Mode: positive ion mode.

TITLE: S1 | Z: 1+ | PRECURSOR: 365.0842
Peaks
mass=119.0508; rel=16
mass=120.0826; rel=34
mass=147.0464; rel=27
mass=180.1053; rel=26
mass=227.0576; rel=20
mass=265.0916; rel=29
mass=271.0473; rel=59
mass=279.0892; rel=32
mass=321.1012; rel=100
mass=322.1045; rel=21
No annotation. Observed at 132 s.

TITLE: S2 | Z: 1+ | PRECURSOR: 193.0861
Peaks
mass=91.0543; rel=25; assignment=C7H7+ (C4H6O3 lost)
mass=105.0699; rel=47; assignment=C8H9+ (C3H4O3 lost)
mass=110.0601; rel=9
mass=115.0543; rel=8; assignment=C9H7+ (C2H6O3 lost)
mass=133.0648; rel=68; assignment=C9H9O+ (C2H4O2 lost)
mass=135.0441; rel=30; assignment=C8H7O2+ (C3H6O lost)
mass=161.0598; rel=100; assignment=C10H9O2+ (CH4O lost)
mass=162.0632; rel=13
mass=166.0499; rel=12
mass=193.0860; rel=13; assignment=precursor
Composition C11H13O3+; not identified further. Possibly formed in the source. Estimated probability 1.00. Observed at 133 s.

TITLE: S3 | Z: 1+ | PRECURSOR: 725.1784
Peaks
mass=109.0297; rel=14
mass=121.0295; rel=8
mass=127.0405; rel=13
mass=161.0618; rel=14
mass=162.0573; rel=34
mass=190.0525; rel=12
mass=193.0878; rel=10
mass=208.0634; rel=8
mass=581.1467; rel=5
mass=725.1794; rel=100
No annotation. Observed at 138 s.

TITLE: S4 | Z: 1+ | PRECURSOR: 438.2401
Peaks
mass=147.0442; rel=100; assignment=C9H7O2+
mass=148.0493; rel=9
mass=204.1021; rel=97; assignment=C12H14NO2+
mass=205.1059; rel=16
mass=221.1321; rel=11
mass=275.1750; rel=29; assignment=C16H23N2O2+ (C9H9NO2 lost)
mass=292.2016; rel=88; assignment=C16H26N3O2+ (C9H6O2 lost)
mass=293.2056; rel=16
mass=323.0971; rel=9
mass=438.2392; rel=56; assignment=precursor
C25H31N3O4, [M+H]+: Dicoumaroyl Spermidine or an isomer (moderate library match). O=C(C=Cc1ccc(O)cc1)NCCCCNCCCNC(=O)C=Cc1ccc(O)cc1. Observed at 139 s.

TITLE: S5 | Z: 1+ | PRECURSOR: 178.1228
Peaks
mass=91.0543; rel=17; assignment=C7H7+ (C4H9NO lost)
mass=97.9913; rel=4
mass=116.0019; rel=3
mass=119.0492; rel=49; assignment=C8H7O+ (C3H9N lost)
mass=119.0856; rel=4; assignment=C9H11+ (C2H5NO lost)
mass=120.0525; rel=5
mass=150.0550; rel=27
mass=161.0962; rel=8; assignment=C11H13O+ (NH3 lost)
mass=165.0421; rel=3
mass=178.1227; rel=100; assignment=precursor
Composition C11H16NO+; not identified further. Estimated probability 0.96. Observed at 141 s.

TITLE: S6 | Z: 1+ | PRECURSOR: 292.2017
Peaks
mass=101.0599; rel=5; assignment=C5H9O2+ (C11H17N3 lost)
mass=147.0441; rel=46; assignment=C9H7O2+ (C7H19N3 lost)
mass=204.1021; rel=100; assignment=C12H14NO2+ (C4H12N2 lost)
mass=205.1056; rel=17
mass=221.1291; rel=13; assignment=C12H17N2O2+ (C4H9N lost)
mass=275.1749; rel=28; assignment=C16H23N2O2+ (NH3 lost)
mass=276.1782; rel=7
mass=292.2014; rel=47; assignment=precursor
Composition C16H26N3O2+; not identified further. Estimated probability 1.00. Observed at 142 s.

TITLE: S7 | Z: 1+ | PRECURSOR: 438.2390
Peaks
mass=147.0441; rel=90; assignment=C9H7O2+ coumaroyl acylium
mass=148.0474; rel=10
mass=203.1179; rel=9; assignment=C12H15N2O+
mass=204.1021; rel=100; assignment=C12H14NO2+
mass=205.1054; rel=15
mass=221.1287; rel=11; assignment=C12H17N2O2+
mass=275.1744; rel=20; assignment=C16H23N2O2+ (C9H9NO2 lost)
mass=292.2015; rel=57; assignment=C16H26N3O2+ (C9H6O2 lost)
mass=293.2046; rel=13
mass=438.2388; rel=40; assignment=precursor
[M+H]+, C25H31N3O4, O=C(C=Cc1ccc(O)cc1)NCCCCNCCCNC(=O)C=Cc1ccc(O)cc1, Dicoumaroyl Spermidine [level 2]. Observed at 151 s.

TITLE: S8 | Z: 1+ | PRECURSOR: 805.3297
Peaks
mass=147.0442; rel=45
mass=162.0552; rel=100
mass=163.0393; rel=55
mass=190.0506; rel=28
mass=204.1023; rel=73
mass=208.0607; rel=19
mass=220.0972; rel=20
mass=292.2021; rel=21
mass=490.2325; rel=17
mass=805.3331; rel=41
Unassigned. Observed at 152 s.

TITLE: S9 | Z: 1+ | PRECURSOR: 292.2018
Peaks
mass=147.0442; rel=40; assignment=C9H7O2+ (C7H19N3 lost)
mass=204.1022; rel=100; assignment=C12H14NO2+ (C4H12N2 lost)
mass=205.1055; rel=16
mass=221.1288; rel=10; assignment=C12H17N2O2+ (C4H9N lost)
mass=275.1752; rel=23; assignment=C16H23N2O2+ (NH3 lost)
mass=276.1785; rel=5
mass=292.2016; rel=34; assignment=precursor
Composition C16H26N3O2+; not identified further. Estimated probability 1.00. Observed at 153 s.

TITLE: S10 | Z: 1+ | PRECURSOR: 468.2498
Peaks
mass=145.0286; rel=25; assignment=C9H5O2+
mass=147.0442; rel=53; assignment=C9H7O2+
mass=177.0548; rel=100; assignment=C10H9O3+
mass=204.1022; rel=56; assignment=C12H14NO2+
mass=234.1126; rel=67; assignment=C13H16NO3+
mass=275.1743; rel=13; assignment=C16H23N2O2+ (C10H11NO3 lost)
mass=292.2016; rel=41; assignment=C16H26N3O2+ (C10H8O3 lost)
mass=305.1836; rel=13
mass=322.2125; rel=46; assignment=C17H28N3O3+ (C9H6O2 lost)
mass=468.2497; rel=66; assignment=precursor
Composition C26H34N3O5+; not identified further. Estimated probability 1.00. Observed at 154 s.

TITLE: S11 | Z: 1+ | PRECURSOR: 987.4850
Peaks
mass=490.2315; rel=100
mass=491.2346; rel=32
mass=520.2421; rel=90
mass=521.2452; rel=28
Unassigned. Observed at 154 s.

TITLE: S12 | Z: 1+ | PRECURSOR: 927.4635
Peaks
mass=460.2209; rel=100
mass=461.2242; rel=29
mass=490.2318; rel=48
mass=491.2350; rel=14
Unassigned. Observed at 155 s.

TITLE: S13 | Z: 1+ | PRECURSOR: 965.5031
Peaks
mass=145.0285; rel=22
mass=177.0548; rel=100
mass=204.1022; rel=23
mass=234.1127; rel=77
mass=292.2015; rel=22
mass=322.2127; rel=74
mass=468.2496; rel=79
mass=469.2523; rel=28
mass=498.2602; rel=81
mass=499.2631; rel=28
Unknown. Observed at 155 s.

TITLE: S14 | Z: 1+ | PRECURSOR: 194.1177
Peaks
mass=105.0700; rel=10; assignment=C8H9+ (C3H7NO2 lost)
mass=113.9638; rel=16
mass=131.9745; rel=8
mass=133.0650; rel=13; assignment=C9H9O+ (C2H7NO lost)
mass=135.0442; rel=50; assignment=C8H7O2+ (C3H9N lost)
mass=150.0552; rel=8; assignment=C8H8NO2+ (C3H8 lost)
mass=161.0600; rel=21
mass=177.0549; rel=8
mass=178.0498; rel=11
mass=194.1178; rel=100; assignment=precursor
Likely formula C11H15NO2 ([M+H]+, ion C11H16NO2+). Estimated probability 0.91. Observed at 156 s.
Possible structures for C11H15NO2 [M+H]+ (probability): 3,4-Methylenedioxy-N-methylamphetamine (MDMA), CNC(C)Cc1ccc2c(c1)OCO2, p=0.26; 1,3-Benzodioxolylbutanamine, CCC(N)Cc1ccc2c(c1)OCO2, p=0.06; none of these, p=0.68

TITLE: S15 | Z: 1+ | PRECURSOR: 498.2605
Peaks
mass=145.0286; rel=26; assignment=C9H5O2+
mass=177.0548; rel=100; assignment=C10H9O3+ feruloyl acylium
mass=178.0582; rel=13
mass=234.1126; rel=66; assignment=C13H16NO3+
mass=235.1161; rel=10
mass=304.2017; rel=7
mass=305.1837; rel=11
mass=322.2125; rel=47; assignment=C17H28N3O3+ (C10H8O3 lost)
mass=323.2156; rel=11
mass=498.2601; rel=37; assignment=precursor
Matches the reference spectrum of Di-feruloyl-spermidine. Formula C27H35N3O6, ion [M+H]+, structure C(=O)(C=Cc1ccc(O)c(OC)c1)NCCCNCCCCNC(=O)C=Cc1ccc(O)c(OC)c1. May be an in-source fragment of S13. Observed at 157 s.

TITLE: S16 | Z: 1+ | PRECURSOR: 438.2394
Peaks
mass=147.0442; rel=88; assignment=C9H7O2+
mass=148.0475; rel=10
mass=204.1022; rel=100; assignment=C12H14NO2+
mass=205.1055; rel=14
mass=218.1179; rel=15; assignment=C13H16NO2+
mass=275.1745; rel=13; assignment=C16H23N2O2+ (C9H9NO2 lost)
mass=292.2016; rel=44; assignment=C16H26N3O2+ (C9H6O2 lost)
mass=293.2047; rel=10
mass=421.2123; rel=15; assignment=C25H29N2O4+ (NH3 lost)
mass=438.2391; rel=59; assignment=precursor
Composition C25H32N3O4+; not identified further. Estimated probability 1.00. Observed at 157 s.

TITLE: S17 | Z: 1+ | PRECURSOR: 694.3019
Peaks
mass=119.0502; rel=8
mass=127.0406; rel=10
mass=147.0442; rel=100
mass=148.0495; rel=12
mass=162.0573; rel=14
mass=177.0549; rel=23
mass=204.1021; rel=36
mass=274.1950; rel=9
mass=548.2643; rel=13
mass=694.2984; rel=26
Unknown. Observed at 159 s.

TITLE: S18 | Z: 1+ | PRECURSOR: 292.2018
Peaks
mass=81.0704; rel=7; assignment=C6H9+
mass=120.0809; rel=56; assignment=C8H10N+ (C8H16N2O2 lost)
mass=147.0441; rel=55; assignment=C9H7O2+ (C7H19N3 lost)
mass=204.1022; rel=100; assignment=C12H14NO2+ (C4H12N2 lost)
mass=205.1083; rel=11
mass=228.9159; rel=8
mass=230.1208; rel=9
mass=248.1313; rel=9
mass=275.1758; rel=29; assignment=C16H23N2O2+ (NH3 lost)
mass=292.2019; rel=53; assignment=precursor
Likely formula C16H25N3O2 ([M+H]+, ion C16H26N3O2+). Estimated probability 0.91. Observed at 159 s.
Possible structures for C16H25N3O2 [M+H]+ (probability): NCCCCNCCCNC(=O)C=Cc1ccc(O)cc1 (in silico), p=0.19; p-Coumaroyl spermidine, NCCCNCCCCNC(=O)C=Cc1ccc(O)cc1, p=0.11; none of these, p=0.70

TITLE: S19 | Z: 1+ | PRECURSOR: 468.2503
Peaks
mass=145.0286; rel=27; assignment=C9H5O2+
mass=147.0442; rel=55; assignment=C9H7O2+
mass=177.0548; rel=100; assignment=C10H9O3+
mass=178.0582; rel=11
mass=204.1022; rel=64; assignment=C12H14NO2+
mass=234.1126; rel=57; assignment=C13H16NO3+
mass=292.2017; rel=38; assignment=C16H26N3O2+ (C10H8O3 lost)
mass=322.2122; rel=30; assignment=C17H28N3O3+ (C9H6O2 lost)
mass=451.2232; rel=15; assignment=C26H31N2O5+ (NH3 lost)
mass=468.2497; rel=88; assignment=precursor
Composition C26H34N3O5+; not identified further. Estimated probability 1.00. Observed at 160 s.

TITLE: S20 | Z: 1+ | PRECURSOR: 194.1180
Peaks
mass=105.0700; rel=10; assignment=C8H9+ (C3H7NO2 lost)
mass=113.9638; rel=19
mass=131.9744; rel=8
mass=133.0649; rel=13; assignment=C9H9O+ (C2H7NO lost)
mass=135.0442; rel=54; assignment=C8H7O2+ (C3H9N lost)
mass=150.0553; rel=9; assignment=C8H8NO2+ (C3H8 lost)
mass=161.0599; rel=21
mass=177.0547; rel=7
mass=178.0498; rel=11
mass=194.1177; rel=100; assignment=precursor
Likely formula C11H15NO2 ([M+H]+, ion C11H16NO2+). Estimated probability 0.90. Observed at 162 s.
Possible structures for C11H15NO2 [M+H]+ (probability): 3,4-Methylenedioxy-N-methylamphetamine (MDMA), CNC(C)Cc1ccc2c(c1)OCO2, p=0.07; 1,3-Benzodioxolylbutanamine, CCC(N)Cc1ccc2c(c1)OCO2, p=0.05; none of these, p=0.88

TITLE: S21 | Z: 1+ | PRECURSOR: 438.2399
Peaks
mass=147.0442; rel=83; assignment=C9H7O2+ coumaroyl acylium
mass=148.0475; rel=10
mass=204.1021; rel=100; assignment=C12H14NO2+
mass=205.1056; rel=14
mass=221.1287; rel=11; assignment=C12H17N2O2+
mass=274.1912; rel=9; assignment=C16H24N3O+ (C9H8O3 lost)
mass=275.1740; rel=20; assignment=C16H23N2O2+ (C9H9NO2 lost)
mass=292.2016; rel=62; assignment=C16H26N3O2+ (C9H6O2 lost)
mass=293.2048; rel=13
mass=438.2390; rel=47; assignment=precursor
[M+H]+ of Dicoumaroyl Spermidine (C25H31N3O4); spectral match. c1cc(O)ccc1C=CC(=O)NCCCNCCCCNC(=O)C=Cc1ccc(O)cc1. Observed at 163 s.

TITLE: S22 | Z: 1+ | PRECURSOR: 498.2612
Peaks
mass=145.0285; rel=33; assignment=C9H5O2+
mass=146.0602; rel=26
mass=162.0574; rel=12
mass=174.0552; rel=11
mass=177.0548; rel=100; assignment=C10H9O3+
mass=178.0585; rel=12
mass=192.0657; rel=10
mass=234.1126; rel=57; assignment=C13H16NO3+
mass=322.2127; rel=42; assignment=C17H28N3O3+ (C10H8O3 lost)
mass=498.2613; rel=47; assignment=precursor
Tentative: Di-feruloyl-spermidine (C27H35N3O6, [M+H]+), COc1cc(C=CC(=O)NCCCCNCCCNC(=O)C=Cc2ccc(O)c(OC)c2)ccc1O, or a close isomer. Observed at 163 s.

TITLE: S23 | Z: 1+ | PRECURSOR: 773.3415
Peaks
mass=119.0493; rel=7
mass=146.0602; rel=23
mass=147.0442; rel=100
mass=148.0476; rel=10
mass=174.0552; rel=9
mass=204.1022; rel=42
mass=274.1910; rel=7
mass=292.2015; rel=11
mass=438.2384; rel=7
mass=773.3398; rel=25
No annotation. Observed at 163 s.

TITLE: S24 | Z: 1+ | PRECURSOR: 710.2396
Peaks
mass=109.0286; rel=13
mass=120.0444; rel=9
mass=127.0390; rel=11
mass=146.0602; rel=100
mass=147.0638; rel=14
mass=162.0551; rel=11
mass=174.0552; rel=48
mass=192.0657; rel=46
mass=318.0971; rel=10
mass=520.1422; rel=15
Unassigned. Observed at 165 s.

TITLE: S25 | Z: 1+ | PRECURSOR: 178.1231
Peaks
mass=91.0543; rel=14; assignment=C7H7+ (C4H9NO lost)
mass=97.9914; rel=8
mass=116.0020; rel=6
mass=119.0493; rel=48; assignment=C8H7O+ (C3H9N lost)
mass=120.0526; rel=5
mass=122.0602; rel=2; assignment=C7H8NO+ (C4H8 lost)
mass=145.0284; rel=3
mass=146.0320; rel=2
mass=150.0551; rel=27
mass=178.1228; rel=100; assignment=precursor
Composition C11H16NO+; not identified further. Estimated probability 0.96. Observed at 166 s.

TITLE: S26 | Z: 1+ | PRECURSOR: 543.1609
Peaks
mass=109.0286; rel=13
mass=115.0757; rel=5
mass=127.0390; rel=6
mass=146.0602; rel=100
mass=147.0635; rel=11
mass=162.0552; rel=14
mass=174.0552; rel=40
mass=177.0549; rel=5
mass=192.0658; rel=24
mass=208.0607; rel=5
No annotation. Observed at 167 s.

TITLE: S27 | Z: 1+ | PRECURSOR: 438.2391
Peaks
mass=147.0442; rel=100; assignment=C9H7O2+ coumaroyl acylium
mass=148.0476; rel=11
mass=203.1186; rel=10; assignment=C12H15N2O+
mass=204.1021; rel=92; assignment=C12H14NO2+
mass=205.1086; rel=16; assignment=C12H15NO2+•
mass=221.1290; rel=11; assignment=C12H17N2O2+
mass=275.1796; rel=20; assignment=C21H23+ (C4H9N3O4 lost)
mass=292.2016; rel=53; assignment=C16H26N3O2+ (C9H6O2 lost)
mass=293.2056; rel=11
mass=438.2389; rel=44; assignment=precursor
Neutral formula C25H31N3O4 ([M+H]+); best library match Dicoumaroyl Spermidine, SMILES Oc1ccc(C=CC(=O)NCCCNCCCCNC(=O)C=Cc2ccc(O)cc2)cc1. Observed at 169 s.

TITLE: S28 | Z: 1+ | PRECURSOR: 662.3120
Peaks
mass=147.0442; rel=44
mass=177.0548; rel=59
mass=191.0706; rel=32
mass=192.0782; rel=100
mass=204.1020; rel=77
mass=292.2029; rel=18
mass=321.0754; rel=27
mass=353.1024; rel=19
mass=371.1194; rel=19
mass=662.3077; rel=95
Unassigned. Observed at 171 s.

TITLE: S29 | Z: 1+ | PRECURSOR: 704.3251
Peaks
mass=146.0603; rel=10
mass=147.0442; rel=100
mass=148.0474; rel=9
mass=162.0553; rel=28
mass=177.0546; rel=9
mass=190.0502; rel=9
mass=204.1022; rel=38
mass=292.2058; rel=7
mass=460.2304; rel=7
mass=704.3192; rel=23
Unassigned. Observed at 171 s.

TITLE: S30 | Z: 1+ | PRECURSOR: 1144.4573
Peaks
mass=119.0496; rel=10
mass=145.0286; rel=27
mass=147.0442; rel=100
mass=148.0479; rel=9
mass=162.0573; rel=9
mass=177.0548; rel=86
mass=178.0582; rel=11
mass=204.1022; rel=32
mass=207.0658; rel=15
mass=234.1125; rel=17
Not annotated. Observed at 172 s.

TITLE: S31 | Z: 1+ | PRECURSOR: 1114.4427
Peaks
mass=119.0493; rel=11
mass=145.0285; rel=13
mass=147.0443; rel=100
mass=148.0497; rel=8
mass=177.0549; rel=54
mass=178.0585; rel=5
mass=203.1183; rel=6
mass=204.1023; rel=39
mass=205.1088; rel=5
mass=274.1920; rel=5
Unknown. Observed at 173 s.

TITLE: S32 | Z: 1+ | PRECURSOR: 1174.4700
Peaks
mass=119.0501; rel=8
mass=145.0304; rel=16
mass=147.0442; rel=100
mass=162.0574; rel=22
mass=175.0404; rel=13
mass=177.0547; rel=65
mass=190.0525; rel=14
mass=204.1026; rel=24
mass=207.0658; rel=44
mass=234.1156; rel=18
Unknown. Observed at 174 s.

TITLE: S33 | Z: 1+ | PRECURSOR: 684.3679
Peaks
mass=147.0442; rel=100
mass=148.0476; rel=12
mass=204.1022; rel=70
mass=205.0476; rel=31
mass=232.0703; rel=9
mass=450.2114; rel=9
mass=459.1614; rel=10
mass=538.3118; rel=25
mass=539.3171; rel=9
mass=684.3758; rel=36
Not annotated. Observed at 175 s.

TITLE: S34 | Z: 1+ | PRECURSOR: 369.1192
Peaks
mass=81.0339; rel=9; assignment=C5H5O+
mass=109.0297; rel=5
mass=119.0493; rel=16; assignment=C8H7O+
mass=124.0872; rel=16
mass=147.0443; rel=20; assignment=C9H7O2+
mass=175.0392; rel=61; assignment=C10H7O3+ (C7H14O6 lost)
mass=176.0428; rel=7
mass=207.0654; rel=100; assignment=C11H11O4+ (C6H10O5 lost)
mass=208.0694; rel=15
mass=351.1089; rel=9; assignment=C17H19O8+ (H2O lost)
Composition C17H21O9+; not identified further. Likely class: Cinnamic acids and derivatives. Estimated probability 1.00. Observed at 176 s.

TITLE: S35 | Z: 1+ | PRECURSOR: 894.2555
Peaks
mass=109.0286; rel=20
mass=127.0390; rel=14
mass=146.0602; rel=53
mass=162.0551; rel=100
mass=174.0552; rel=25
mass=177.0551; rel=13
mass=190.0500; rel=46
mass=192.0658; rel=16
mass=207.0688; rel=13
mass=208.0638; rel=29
Not annotated. Observed at 178 s.

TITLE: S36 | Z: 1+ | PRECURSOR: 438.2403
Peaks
mass=119.0492; rel=6; assignment=C8H7O+
mass=147.0442; rel=100; assignment=C9H7O2+
mass=148.0474; rel=10
mass=204.1021; rel=88; assignment=C12H14NO2+
mass=205.1053; rel=12
mass=221.1287; rel=6; assignment=C12H17N2O2+
mass=275.1747; rel=19; assignment=C16H23N2O2+ (C9H9NO2 lost)
mass=292.2018; rel=32; assignment=C16H26N3O2+ (C9H6O2 lost)
mass=293.1904; rel=37
mass=438.2391; rel=26; assignment=precursor
[M+H]+ of C25H31N3O4. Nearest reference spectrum Dicoumaroyl Spermidine, O=C(C=Cc1ccc(O)cc1)NCCCCNCCCNC(=O)C=Cc1ccc(O)cc1; the fit is partial, so an isomer is as likely. Observed at 181 s.

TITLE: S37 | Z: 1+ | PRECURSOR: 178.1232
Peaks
mass=91.0543; rel=14; assignment=C7H7+ (C4H9NO lost)
mass=97.9915; rel=9
mass=116.0021; rel=7
mass=119.0493; rel=46; assignment=C8H7O+ (C3H9N lost)
mass=120.0527; rel=5
mass=122.0602; rel=3; assignment=C7H8NO+ (C4H8 lost)
mass=145.0288; rel=3
mass=150.0551; rel=25
mass=151.0586; rel=2
mass=178.1228; rel=100; assignment=precursor
Composition C11H16NO+; not identified further. Estimated probability 0.96. Observed at 181 s.

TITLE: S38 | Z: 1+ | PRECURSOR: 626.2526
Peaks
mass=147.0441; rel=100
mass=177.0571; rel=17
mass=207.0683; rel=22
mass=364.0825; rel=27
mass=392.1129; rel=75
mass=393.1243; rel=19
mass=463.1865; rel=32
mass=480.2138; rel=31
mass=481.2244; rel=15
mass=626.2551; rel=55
No annotation. Observed at 182 s.

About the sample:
Organism or sample type: Zea mays
MS platform: Q-Exactive
Preparation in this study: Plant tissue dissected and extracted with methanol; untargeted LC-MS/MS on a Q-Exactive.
Treatment: untreated control
Material: corn plant tissue
Extract: methanol
Study: Corn-Bacillus Interaction V
MassIVE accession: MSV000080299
